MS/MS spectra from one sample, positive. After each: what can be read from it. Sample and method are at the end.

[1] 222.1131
58.0654[44] "C3H8N+"
59.0732[8]
91.0665[18]
107.0494[11] "C7H7O+"
118.0411[17] "C8H6O+•"
119.0491[42] "C8H7O+"
135.0441[27] "C8H7O2+ (C4H9NO lost)"
163.0386[15] "C9H7O3+ (C3H9N lost)"
178.1227[34] "C11H16NO+ (CO2 lost)"
222.1124[100] "C12H16NO3+ (precursor)"
-> Ion formula C12H16NO3+; adduct and structure open. It comes off at 4.0 min.

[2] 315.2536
55.0545[16] "C4H7+"
69.0699[34] "C5H9+"
81.0697[28] "C6H9+"
93.0698[17] "C7H9+"
95.0853[13] "C7H11+"
97.1012[18] "C7H13+"
121.1013[49] "C9H13+"
139.1117[53] "C9H15O+"
203.1276[100] "C10H19O4+"
259.1895[49] "C14H27O4+ (*OC(=O)CCCCCCCCC(=O)OCCCC)"
-> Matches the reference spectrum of Dibutyl sebacate. Formula C18H34O4, ion [M+H]+, structure CCCCOC(=O)CCCCCCCCC(=O)OCCCC. (Lipids and lipid-like molecules > Fatty Acyls). It comes off at 4.0 min.

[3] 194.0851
72.0444[100] "C3H6NO+"
88.0215[21] "C3H6NS+"
89.0596[5] "C4H9O2+"
106.0321[26] "C3H8NOS+ (C4H8O2 lost)"
132.0478[97] "C5H10NOS+ (C2H6O2 lost)"
135.0441[7]
-> Likely formula C7H15NO3S ([M+H]+, ion C7H16NO3S+). It comes off at 4.1 min.
Candidates for C7H15NO3S [M+H]+, with the chance of each: CN(C)C(=S)OCCOCCO (in silico) 0.10 | CC(OCCO)SC(=O)N(C)C (in silico) 0.03 | none of these 0.87

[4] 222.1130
58.0654[50] "C3H8N+"
59.0732[10]
60.0810[6] "C3H10N+"
107.0494[14] "C7H7O+"
118.0418[19] "C8H6O+•"
119.0491[58] "C8H7O+"
135.0443[34] "C8H7O2+ (C4H9NO lost)"
163.0394[17] "C9H7O3+ (C3H9N lost)"
178.1223[31] "C11H16NO+ (CO2 lost)"
222.1124[100] "C12H16NO3+ (precursor)"
-> Ion formula C12H16NO3+; adduct and structure open. It comes off at 4.1 min.

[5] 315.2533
69.0698[43] "C5H9+"
81.0700[28] "C6H9+"
93.0699[28] "C7H9+"
95.0854[17] "C7H11+"
97.0645[13] "C6H9O+"
97.1013[14] "C7H13+"
121.1013[73] "C9H13+"
139.1117[62] "C9H15O+"
203.1277[100] "C10H19O4+"
259.1890[38]
-> Dibutyl sebacate, C18H34O4, [M+H]+, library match (level 2). SMILES C(CCCCCCCC(=O)OCCCC)C(=O)OCCCC. (Fatty Acyls). It comes off at 4.1 min.

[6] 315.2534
55.0544[13] "C4H7+"
69.0699[44] "C5H9+"
79.0542[13] "C6H7+"
81.0698[22] "C6H9+"
93.0698[17] "C7H9+"
97.1012[15] "C7H13+"
121.1011[58] "C9H13+"
139.1116[61] "C9H15O+"
203.1279[100] "C10H19O4+"
259.1902[43] "C14H27O4+ (*OC(=O)CCCCCCCCC(=O)OCCCC)"
-> Dibutyl sebacate, C18H34O4, [M+H]+, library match (level 2). SMILES CCCCOC(=O)CCCCCCCCC(=O)OCCCC. It comes off at 4.2 min.

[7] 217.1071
55.0545[30] "C4H7+"
83.0490[51] "C5H7O+"
89.0597[19] "C4H9O2+"
101.0597[34] "C5H9O2+"
111.0440[100] "C6H7O2+"
129.0547[29] "C6H9O3+ (C4H8O2 lost)"
155.0702[96] "C8H11O3+ (C2H6O2 lost)"
173.0809[95] "C8H13O4+ (C2H4O lost)"
199.0965[13] "C10H15O4+ (H2O lost)"
217.1071[93] "C10H17O5+ (precursor)"
-> Ion formula C10H17O5+; adduct and structure open. It comes off at 4.3 min.

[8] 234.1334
55.0545[11] "C4H7+"
83.0491[15] "C5H7O+"
89.0596[7] "C4H9O2+"
101.0596[11] "C5H9O2+"
111.0441[37] "C6H7O2+"
129.0547[10] "C6H9O3+"
155.0702[41] "C8H11O3+ (C2H9NO2 lost)"
173.0808[42] "C8H13O4+ (C2H7NO lost)"
199.0963[4] "C10H15O4+ (H2O + NH3 lost)"
217.1069[100] "C10H17O5+ (NH3 lost)"
-> Ion formula C10H20NO5+; adduct and structure open. It comes off at 4.4 min.

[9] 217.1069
55.0545[33] "C4H7+"
83.0491[48] "C5H7O+"
89.0597[19] "C4H9O2+"
101.0598[28] "C5H9O2+"
111.0441[84] "C6H7O2+"
129.0547[27] "C6H9O3+ (C4H8O2 lost)"
155.0702[100] "C8H11O3+ (C2H6O2 lost)"
173.0809[91] "C8H13O4+ (C2H4O lost)"
199.0963[10] "C10H15O4+ (H2O lost)"
217.1070[91] "C10H17O5+ (precursor)"
-> Ion formula C10H17O5+; adduct and structure open. It comes off at 4.4 min.

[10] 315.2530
69.0699[35] "C5H9+"
81.0699[34] "C6H9+"
93.0699[24] "C7H9+"
97.1012[25] "C7H13+"
121.1013[62] "C9H13+"
139.1119[54] "C9H15O+"
159.0923[43]
184.0872[32]
203.1277[100] "C10H19O4+"
259.1907[42] "C14H27O4+ (C4H8 lost)"
-> [M+H]+ of C18H34O4. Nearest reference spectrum Dibutyl sebacate, CCCCOC(=O)CCCCCCCCC(=O)OCCCC; the fit is partial, so an isomer is as likely. Belongs to Lipids and lipid-like molecules / Fatty Acyls. It comes off at 4.5 min.

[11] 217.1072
55.0545[31] "C4H7+"
83.0491[54] "C5H7O+"
89.0596[18] "C4H9O2+"
101.0597[28] "C5H9O2+"
111.0441[77] "C6H7O2+"
129.0549[30] "C6H9O3+ (C4H8O2 lost)"
155.0703[100] "C8H11O3+ (C2H6O2 lost)"
173.0809[95] "C8H13O4+ (C2H4O lost)"
199.0963[11] "C10H15O4+ (H2O lost)"
217.1072[91] "C10H17O5+ (precursor)"
-> Ion formula C10H17O5+; adduct and structure open. It comes off at 4.5 min.

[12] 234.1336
55.0545[7] "C4H7+"
83.0492[13] "C5H7O+"
91.0619[6]
101.0597[8] "C5H9O2+"
111.0440[35] "C6H7O2+"
129.0548[9] "C6H9O3+"
155.0702[40] "C8H11O3+ (C2H9NO2 lost)"
173.0811[40] "C8H13O4+ (C2H7NO lost)"
199.0975[5]
217.1072[100] "C10H17O5+ (NH3 lost)"
-> Ion formula C10H20NO5+; adduct and structure open. It comes off at 4.5 min.

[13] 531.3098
95.0856[9] "C7H11+"
105.0698[10] "C8H9+"
126.0220[98] "C2H8NO3S+"
157.1010[8]
159.1174[9] "C12H15+"
335.2372[30]
353.2479[12]
460.2525[17] "C26H38NO4S+ (H9NO3 lost)"
478.2611[39] "C26H40NO5S+ (2 H2O + NH3 lost)"
496.2730[100] "C26H42NO6S+ (H2O + NH3 lost)"
-> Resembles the [M+NH4]+ spectrum of a known compound (CC(CCC(=O)O)C1CCC2C3C(O)CC4CC(NCCS(=O)(=O)O)CCC4(C)C3CCC12C, m/z 517.3306); the precursor differs by +O -H2. So [M+NH4]+ of C26H43NO7S. Most simply CH2 oxidized to a carbonyl, position undetermined. The formula is firmer than the structure. It comes off at 5.6 min.

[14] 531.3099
81.0699[12] "C6H9+"
91.0699[13]
93.0699[13] "C7H9+"
126.0221[100] "C2H8NO3S+"
159.1171[18] "C12H15+"
307.2419[15]
335.2371[22]
460.2520[16] "C26H38NO4S+ (H9NO3 lost)"
478.2642[43] "C26H40NO5S+ (2 H2O + NH3 lost)"
496.2727[91] "C26H42NO6S+ (H2O + NH3 lost)"
-> Likely formula C26H43NO7S ([M+NH4]+, ion C26H47N2O7S+). Likely class: Steroids and steroid derivatives. It comes off at 5.6 min.
Candidates for C26H43NO7S [M+NH4]+, with the chance of each: 7-oxo-taurodeoxycholate, CC(CCC(=O)NCCS(=O)(=O)O)C1CCC2C3C(=O)CC4CC(O)CCC4(C)C3CC(O)C12C 0.17 | CC(CCC(=O)NCCS(=O)(=O)O)C1CCC2C3C(=O)C(O)C4CC(O)CCC4(C)C3CCC12C (in silico) 0.09 | none of these 0.74

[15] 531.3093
81.0701[13] "C6H9+"
93.0700[12] "C7H9+"
95.0856[11] "C7H11+"
126.0220[100] "C2H8NO3S+"
335.2368[34]
353.2470[18]
460.2505[24] "C26H38NO4S+ (H9NO3 lost)"
478.2618[59] "C26H40NO5S+ (2 H2O + NH3 lost)"
496.2714[81] "C26H42NO6S+ (H2O + NH3 lost)"
514.2776[10]
-> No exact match. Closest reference: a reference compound, CC(CCC(=O)O)C1CCC2C3C(O)CC4CC(NCCS(=O)(=O)O)CCC4(C)C3CCC12C ([M+NH4]+ 517.3306), shifted by +13.9793 (+O -H2). Likely C26H43NO7S, observed as [M+NH4]+. The scaffold is a hypothesis. It comes off at 5.7 min.

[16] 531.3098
119.0855[12] "C9H11+"
126.0220[100] "C2H8NO3S+"
199.1489[12] "C15H19+"
211.1491[18] "C16H19+"
317.2256[13]
335.2375[37]
353.2456[19] "C16H37N2O4S+"
460.2503[37] "C26H38NO4S+ (H9NO3 lost)"
478.2606[65] "C26H40NO5S+ (2 H2O + NH3 lost)"
496.2742[81] "C26H42NO6S+ (H2O + NH3 lost)"
-> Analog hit: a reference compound | CC(CCC(=O)O)C1CCC2C3C(O)CC4CC(NCCS(=O)(=O)O)CCC4(C)C3CC(O)C12C | [M+NH4]+ | delta -2.0157 | -H2. Ion C26H47N2O7S+, neutral C26H43NO7S. Treat the relationship as a lead only. It comes off at 5.8 min.

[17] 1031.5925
70.0650[20] "C4H8N+"
86.0962[18] "C5H12N+"
126.0219[60] "C2H8NO3S+"
209.1327[15]
213.1631[19] "C16H21+"
227.1428[19] "C16H19O+"
337.2528[27]
462.2677[100] "C26H40NO4S+"
480.2773[59]
498.2878[27]
-> Ion formula C52H91N2O14S2+; adduct and structure open. Likely class: Steroids and steroid derivatives. It comes off at 5.9 min.
Candidates for C26H45NO7S [2M+H]+, with the chance of each: Taurocholic acid, CC(CCC(=O)NCCS(=O)(=O)O)C1CCC2C3C(O)CC4CC(O)CCC4(C)C3CC(O)C12C 0.30 | none of these 0.70

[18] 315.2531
55.0546[13] "C4H7+"
69.0700[31] "C5H9+"
79.0544[13] "C6H7+"
81.0701[28] "C6H9+"
93.0703[23] "C7H9+"
97.1015[23] "C7H13+"
121.1014[60] "C9H13+"
139.1117[55] "C9H15O+"
203.1277[100] "C10H19O4+"
259.1902[43] "C14H27O4+ (*OC(=O)CCCCCCCCC(=O)OCCCC)"
-> Neutral formula C18H34O4 ([M+H]+); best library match Dibutyl sebacate, SMILES C(C)CCOC(=O)CCCCCCCCC(=O)OCCCC. It comes off at 5.9 min.

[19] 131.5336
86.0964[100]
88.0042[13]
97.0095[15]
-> Not annotated. It comes off at 6.0 min.

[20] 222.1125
58.0654[53] "C3H8N+"
107.0491[10] "C7H7O+"
111.9683[8]
118.0411[15] "C8H6O+•"
119.0495[42] "C8H7O+"
135.0440[30] "C8H7O2+ (C4H9NO lost)"
144.8178[6]
163.0388[23] "C9H7O3+ (C3H9N lost)"
178.1226[28] "C11H16NO+ (CO2 lost)"
222.1124[100] "C12H16NO3+ (precursor)"
-> Ion formula C12H16NO3+; adduct and structure open. It comes off at 6.0 min.

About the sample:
Organism or sample type: Mus musculus
Instrument: Q Exactive
Preparation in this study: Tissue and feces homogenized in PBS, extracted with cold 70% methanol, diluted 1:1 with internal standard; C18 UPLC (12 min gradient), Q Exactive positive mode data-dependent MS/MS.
Sample metadata: material: liver; extract: 70% methanol
Dataset: BAAT knockout mouse metabolome
